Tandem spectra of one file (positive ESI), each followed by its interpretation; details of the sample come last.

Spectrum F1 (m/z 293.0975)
50.9304 (0.029); 114.0544 (0.050) C5H8NO2+; 132.0654 (0.777) C5H10NO3+; 160.0602 (1.000) C6H10NO4+; 274.2156 (0.267); 293.0973 (0.061) C10H17N2O8+ (precursor)
Best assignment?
Best structure, with high confidence: EDTA, O=C(O)CN(CCN(CC(=O)O)CC(=O)O)CC(=O)O (C10H16N2O8, [M+H]+). Likely class: Carboxylic acids and derivatives. Eluted at 4.4 min.
Candidates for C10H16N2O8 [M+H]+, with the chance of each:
EDTA, O=C(O)CN(CCN(CC(=O)O)CC(=O)O)CC(=O)O, p=0.91
other, p=0.09

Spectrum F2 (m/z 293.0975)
74.0602 (0.036) C3H8NO+; 86.0600 (0.050) C4H8NO+; 88.0392 (0.026) C3H6NO2+; 102.0550 (0.021) C4H8NO2+; 114.0548 (0.037) C5H8NO2+; 132.0653 (0.704) C5H10NO3+; 160.0603 (1.000) C6H10NO4+; 164.0964 (0.021); 182.8773 (0.024); 197.0806 (0.141); 293.0979 (0.094) C10H17N2O8+ (precursor)
What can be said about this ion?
Putatively EDTA (C10H16N2O8, [M+H]+): O=C(O)CN(CCN(CC(=O)O)CC(=O)O)CC(=O)O. Eluted at 3.3 min.

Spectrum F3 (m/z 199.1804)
64.9778 (0.048); 72.0445 (0.044) C3H6NO+; 74.0966 (1.000) C4H12N+; 76.9283 (0.061); 76.9331 (0.081); 80.9480 (0.195); 82.9446 (0.053); 83.0857 (0.067) C6H11+; 91.0543 (0.373) C7H7+; 92.0576 (0.051); 100.0757 (0.412) C5H10NO+; 115.9645 (0.077); 117.9595 (0.747); 135.9708 (0.335); 158.1540 (0.226) C9H20NO+; 199.1800 (0.400) C11H23N2O+ (precursor)
Annotation?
C11H23N2O+; most likely C11H22N2O as [M+H]+. No structure assigned. Eluted at 7.6 min.
Candidates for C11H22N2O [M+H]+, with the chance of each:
3-cyclohexyl-1,1-diethylurea, CCN(CC)C(=O)NC1CCCCC1, p=0.38
other, p=0.62

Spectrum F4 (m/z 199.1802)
53.0348 (0.041); 74.0966 (1.000) C4H12N+; 75.9447 (0.071); 76.9279 (0.059); 76.9327 (0.055); 83.0856 (0.066) C6H11+; 91.0540 (0.350) C7H7+; 100.0757 (0.451) C5H10NO+; 116.9617 (0.080); 117.9596 (0.524); 135.9700 (0.104); 149.1784 (0.051); 158.1533 (0.069) C9H20NO+; 159.0653 (0.056); 163.8891 (0.054); 199.1801 (0.369) C11H23N2O+ (precursor)
What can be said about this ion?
C11H23N2O+; most likely C11H22N2O as [M+H]+. No structure assigned. Eluted at 6.0 min.
Candidates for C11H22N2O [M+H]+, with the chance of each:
3-cyclohexyl-1,1-diethylurea, CCN(CC)C(=O)NC1CCCCC1, p=0.38
other, p=0.62

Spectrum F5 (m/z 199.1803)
53.0366 (0.041); 63.9443 (0.055); 74.0967 (1.000) C4H12N+; 75.0731 (0.048); 75.9450 (0.091); 76.9284 (0.082); 76.9333 (0.067); 91.0542 (0.203) C7H7+; 92.0576 (0.061); 100.0757 (0.282) C5H10NO+; 115.9639 (0.094); 117.9594 (0.507); 135.9710 (0.176); 158.0034 (0.056); 158.1536 (0.300) C9H20NO+; 199.1799 (0.339) C11H23N2O+ (precursor)
What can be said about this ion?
Ion formula C11H23N2O+; adduct and structure open. Eluted at 4.7 min.

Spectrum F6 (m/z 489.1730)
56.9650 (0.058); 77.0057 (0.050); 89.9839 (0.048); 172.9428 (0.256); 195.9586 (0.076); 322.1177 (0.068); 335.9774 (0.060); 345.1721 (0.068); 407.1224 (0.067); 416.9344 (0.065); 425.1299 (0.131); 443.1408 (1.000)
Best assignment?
Not annotated. Eluted at 4.2 min.

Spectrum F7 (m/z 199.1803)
74.0966 (1.000) C4H12N+; 74.9310 (0.049); 76.9284 (0.079); 76.9329 (0.048); 91.0540 (0.078) C7H7+; 100.0757 (0.290) C5H10NO+; 116.9616 (0.077); 117.9594 (0.483); 134.9718 (0.107); 135.9703 (0.091); 158.1536 (0.095) C9H20NO+; 199.1809 (0.227) C11H23N2O+ (precursor)
Which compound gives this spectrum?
C11H23N2O+; most likely C11H22N2O as [M+H]+. No structure assigned. Eluted at 5.3 min.
Candidates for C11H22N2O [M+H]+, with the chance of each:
3-cyclohexyl-1,1-diethylurea, CCN(CC)C(=O)NC1CCCCC1, p=0.38
other, p=0.62

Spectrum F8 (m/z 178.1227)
53.9444 (0.048); 58.0654 (0.229) C3H8N+; 88.0215 (0.126); 91.0544 (0.092) C7H7+; 102.0552 (0.054); 103.8624 (0.046); 119.0492 (0.627) C8H7O+; 155.9749 (0.224); 178.1221 (1.000) C11H16NO+ (precursor)
Which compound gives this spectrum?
Ion formula C11H16NO+; adduct and structure open. Eluted at 4.7 min.
Candidates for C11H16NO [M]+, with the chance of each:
trimethyl(phenacyl)azanium, C[N+](C)(C)CC(=O)c1ccccc1, p=0.23
(3-formylphenyl)methyl-trimethylazanium, C[N+](C)(C)Cc1cccc(C=O)c1, p=0.18
(2-formylphenyl)methyl-trimethylazanium, C[N+](C)(C)Cc1ccccc1C=O, p=0.17
(4-formylphenyl)methyl-trimethylazanium, C[N+](C)(C)Cc1ccc(C=O)cc1, p=0.04
other, p=0.38

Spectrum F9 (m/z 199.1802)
74.0966 (1.000) C4H12N+; 75.9447 (0.063); 76.9280 (0.082); 80.9478 (0.062); 91.0541 (0.249) C7H7+; 100.0756 (0.253) C5H10NO+; 105.9749 (0.053); 115.9640 (0.060); 117.9594 (0.524); 124.1536 (0.056); 133.9742 (0.059); 134.9722 (0.089); 135.9700 (0.252); 158.1535 (0.112) C9H20NO+; 199.1805 (0.273) C11H23N2O+ (precursor)
Annotation?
C11H23N2O+; most likely C11H22N2O as [M+H]+. No structure assigned. Likely class: Organic carbonic acids and derivatives. Eluted at 6.6 min.
Candidates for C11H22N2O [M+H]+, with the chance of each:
3-cyclohexyl-1,1-diethylurea, CCN(CC)C(=O)NC1CCCCC1, p=0.38
other, p=0.62

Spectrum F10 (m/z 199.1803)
69.0700 (0.056) C5H9+; 74.0966 (1.000) C4H12N+; 76.9279 (0.057); 83.0856 (0.069) C6H11+; 91.0541 (0.368) C7H7+; 100.0756 (0.272) C5H10NO+; 116.9610 (0.076); 117.9596 (0.542); 134.9719 (0.118); 135.9699 (0.219); 144.8898 (0.051); 158.1539 (0.112) C9H20NO+; 199.1809 (0.316) C11H23N2O+ (precursor)
Identity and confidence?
C11H23N2O+; most likely C11H22N2O as [M+H]+. No structure assigned. Eluted at 7.1 min.
Candidates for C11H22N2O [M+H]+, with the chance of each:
3-cyclohexyl-1,1-diethylurea, CCN(CC)C(=O)NC1CCCCC1, p=0.38
other, p=0.62

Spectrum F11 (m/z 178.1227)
58.0656 (0.237) C3H8N+; 67.9350 (0.054); 85.8882 (0.050); 88.0214 (0.096); 91.0543 (0.218) C7H7+; 107.0855 (0.053) C8H11+; 119.0491 (0.654) C8H7O+; 120.9402 (0.065); 132.9591 (0.108); 137.9648 (0.073); 143.9260 (0.062); 155.9747 (0.303); 175.1979 (0.057); 178.1224 (1.000) C11H16NO+ (precursor)
Best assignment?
Ion formula C11H16NO+; adduct and structure open. Eluted at 5.4 min.
Candidates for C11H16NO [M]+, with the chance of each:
trimethyl(phenacyl)azanium, C[N+](C)(C)CC(=O)c1ccccc1, p=0.23
(3-formylphenyl)methyl-trimethylazanium, C[N+](C)(C)Cc1cccc(C=O)c1, p=0.18
(2-formylphenyl)methyl-trimethylazanium, C[N+](C)(C)Cc1ccccc1C=O, p=0.17
(4-formylphenyl)methyl-trimethylazanium, C[N+](C)(C)Cc1ccc(C=O)cc1, p=0.04
other, p=0.38

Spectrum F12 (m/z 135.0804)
53.0391 (0.149) C4H5+; 79.0544 (0.034); 91.0540 (0.020); 95.0491 (0.372) C6H7O+; 107.0491 (1.000) C7H7O+; 107.0856 (0.040); 108.0527 (0.024); 109.0760 (0.034); 135.0806 (0.506) C9H11O+ (precursor)
What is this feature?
Ion formula C9H11O+; adduct and structure open. Eluted at 7.4 min.

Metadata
Organism: Homo sapiens
Mass spectrometer: Q Exactive
Study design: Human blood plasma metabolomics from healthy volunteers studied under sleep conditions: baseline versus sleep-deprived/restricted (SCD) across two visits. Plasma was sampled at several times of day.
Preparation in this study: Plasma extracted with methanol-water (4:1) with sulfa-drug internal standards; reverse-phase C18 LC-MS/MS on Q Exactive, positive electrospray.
Sample: clinical group: sleep deprivation; time: Visit2; extract: methanol-water (4:1); material: blood plasma; method: C18 positive mode Q Exactive; sampling clock time: 11:15
Title: ONR Primary - Human-Plasma
Repository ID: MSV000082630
